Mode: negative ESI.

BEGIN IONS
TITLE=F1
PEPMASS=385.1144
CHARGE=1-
121.028 100
149.024 695 C8H5O3-
164.047 772 C9H8O3-•
165.051 45
179.071 284 C10H11O3-
191.056 143 C7H11O6-
193.014 109 C9H5O5-
208.037 260 C10H8O5-•
223.061 999 C11H11O5-
224.064 76
END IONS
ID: Likely formula C17H22O10 ([M-H]-, ion C17H21O10-). (p = 0.97). CE 27.5.
Ranked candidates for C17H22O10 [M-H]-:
Sinapic acid O-glucoside, COc1cc(C=CC(=O)O)cc(OC)c1OC1OC(CO)C(O)C(O)C1O: 49%
Sinapoylhexoside, COc1cc(C=CC(=O)OC2OC(CO)C(O)C(O)C2O)cc(OC)c1O: 16%
not listed: 35%

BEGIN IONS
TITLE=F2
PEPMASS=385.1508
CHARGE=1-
59.013 174
71.012 107
89.023 101
101.023 81
113.024 92 C5H5O3-
135.117 173 C10H15-
161.097 204 C11H13O-
179.107 999 C11H15O2-
203.108 110 C13H15O2-
223.097 558 C12H15O4-
END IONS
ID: Likely formula C18H26O9 ([M-H]-, ion C18H25O9-). (p = 0.98). CE 27.5.

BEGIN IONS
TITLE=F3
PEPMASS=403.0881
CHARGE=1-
72.992 300
85.028 84
93.033 307
137.023 495 C7H5O3-
149.023 105
167.034 69
173.045 613 C7H9O5-
191.055 999 C7H11O6-
193.014 103 C9H5O5-
247.046 274 C9H11O8-
END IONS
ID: Likely formula C16H20O12 ([M-H]-, ion C16H19O12-). Class: Organooxygen compounds. (p = 0.99). CE 27.5.

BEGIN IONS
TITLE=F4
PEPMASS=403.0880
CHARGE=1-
72.992 354
85.028 126
93.033 449
128.034 176
137.023 506 C7H5O3-
143.045 299
173.045 483 C7H9O5-
191.055 999 C7H11O6-
247.046 180 C9H11O8-
306.076 388
END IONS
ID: Likely formula C16H20O12 ([M-H]-, ion C16H19O12-). (p = 0.95). CE 27.5.

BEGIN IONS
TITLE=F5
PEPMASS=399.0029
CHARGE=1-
125.024 249 C6H5O3-
151.003 104
153.019 93 C7H5O4-
175.003 147
178.998 118
191.037 86
193.014 999 C9H5O5-
301.035 181 C15H9O7-
319.046 373 C15H11O8-
399.003 210 C15H11O11S- precursor
END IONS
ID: Likely formula C15H12O11S ([M-H]-, ion C15H11O11S-). (p = 0.99). CE 27.5.

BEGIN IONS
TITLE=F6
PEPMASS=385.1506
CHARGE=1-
59.013 109
71.013 63
113.023 54
135.117 171 C10H15-
161.096 97 C11H13O-
179.107 999 C11H15O2-
180.111 67
223.097 559 C12H15O4-
224.101 49
265.109 40 C14H17O5-
END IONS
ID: Likely formula C18H26O9 ([M-H]-, ion C18H25O9-). (p = 0.98). CE 27.5.

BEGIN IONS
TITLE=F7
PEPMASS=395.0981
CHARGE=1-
59.013 332
71.013 157
73.028 63
85.028 70
93.033 187
101.023 149
161.044 62
173.045 999 C7H9O5-
233.066 882 C9H13O7-
249.134 330
END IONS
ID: Likely formula C18H20O10 ([M-H]-, ion C18H19O10-). (p = 0.98). CE 27.5.
Ranked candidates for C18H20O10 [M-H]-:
CC(=O)OC1C(O)CC(O)(C(=O)O)CC1OC(=O)C=Cc1ccc(O)c(O)c1: 8%
CC(=O)OC1CC(O)(C(=O)O)CC(O)C1OC(=O)C=Cc1ccc(O)c(O)c1 (in silico): 5%
CC(=O)OC1(C(=O)O)CC(O)C(OC(=O)C=Cc2ccc(O)c(O)c2)C(O)C1: 5%
not listed: 82%

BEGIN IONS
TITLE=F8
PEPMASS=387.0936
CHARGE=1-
85.028 133
87.008 69
93.033 288
108.021 70
123.044 107 C7H7O2-
151.039 187 C8H7O3-
173.045 156 C7H9O5-
191.056 999 C7H11O6-
192.058 60
387.094 104 C16H19O11- precursor
END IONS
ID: Likely formula C16H20O11 ([M-H]-, ion C16H19O11-). (p = 0.92). CE 27.5.

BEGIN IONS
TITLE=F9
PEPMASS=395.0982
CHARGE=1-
59.013 941
173.045 145 C7H9O5-
191.055 71 C7H11O6-
233.066 999 C9H13O7-
234.070 49
END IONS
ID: Likely formula C18H20O10 ([M-H]-, ion C18H19O10-). Class: Organooxygen compounds. (p = 0.98). CE 27.5.
Ranked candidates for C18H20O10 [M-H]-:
CC(=O)OC1C(O)CC(O)(C(=O)O)CC1OC(=O)C=Cc1ccc(O)c(O)c1: 10%
CC(=O)OC1(C(=O)O)CC(O)C(OC(=O)C=Cc2ccc(O)c(O)c2)C(O)C1: 3%
not listed: 87%

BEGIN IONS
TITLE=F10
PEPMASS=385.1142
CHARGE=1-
121.029 74 C7H5O2-
149.024 450 C8H5O3-
152.011 89
163.039 57 C9H7O3-
164.047 360 C9H8O3-•
179.071 124 C10H11O3-
193.014 213 C9H5O5-
208.037 470 C10H8O5-•
223.061 999 C11H11O5-
224.065 68
END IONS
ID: Likely formula C17H22O10 ([M-H]-, ion C17H21O10-). (p = 0.98). CE 27.5.
Ranked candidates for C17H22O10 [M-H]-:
Sinapic acid O-glucoside, COc1cc(C=CC(=O)O)cc(OC)c1OC1OC(CO)C(O)C(O)C1O: 49%
Sinapoylhexoside, COc1cc(C=CC(=O)OC2OC(CO)C(O)C(O)C2O)cc(OC)c1O: 16%
not listed: 35%

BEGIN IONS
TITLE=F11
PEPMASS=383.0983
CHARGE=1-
125.023 298 C6H5O3-
133.029 335 C8H5O2-
150.031 705 C8H6O3-•
165.055 197 C9H9O3-
173.045 297 C7H9O5-
191.055 962 C7H11O6-
194.021 171 C9H6O5-•
209.045 999 C10H9O5-
285.041 210 C15H9O6-
303.051 236 C15H11O7-
END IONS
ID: Likely formula C17H20O10 ([M-H]-, ion C17H19O10-). Class: Organooxygen compounds. (p = 0.96). CE 27.5.

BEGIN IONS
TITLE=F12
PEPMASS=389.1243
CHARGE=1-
143.049 84 C10H7O-
185.060 131 C12H9O2-
227.071 999 C14H11O3-
228.074 81
END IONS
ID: [M-H]-, C20H22O8, c1cc(O)ccc1C=Cc1cc(O)cc(OC2OC(CO)C(O)C(O)C2O)c1, Piceid [level 2] A positional isomer or stereoisomer could give the same spectrum. CE 27.5.

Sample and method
Source given for the study: Kadsura longipedunculata
Mass spectrometer: Q Exactive
Project: Reference metabolome of Kadsura longipedunculata, several tissues, redundant spectra removed
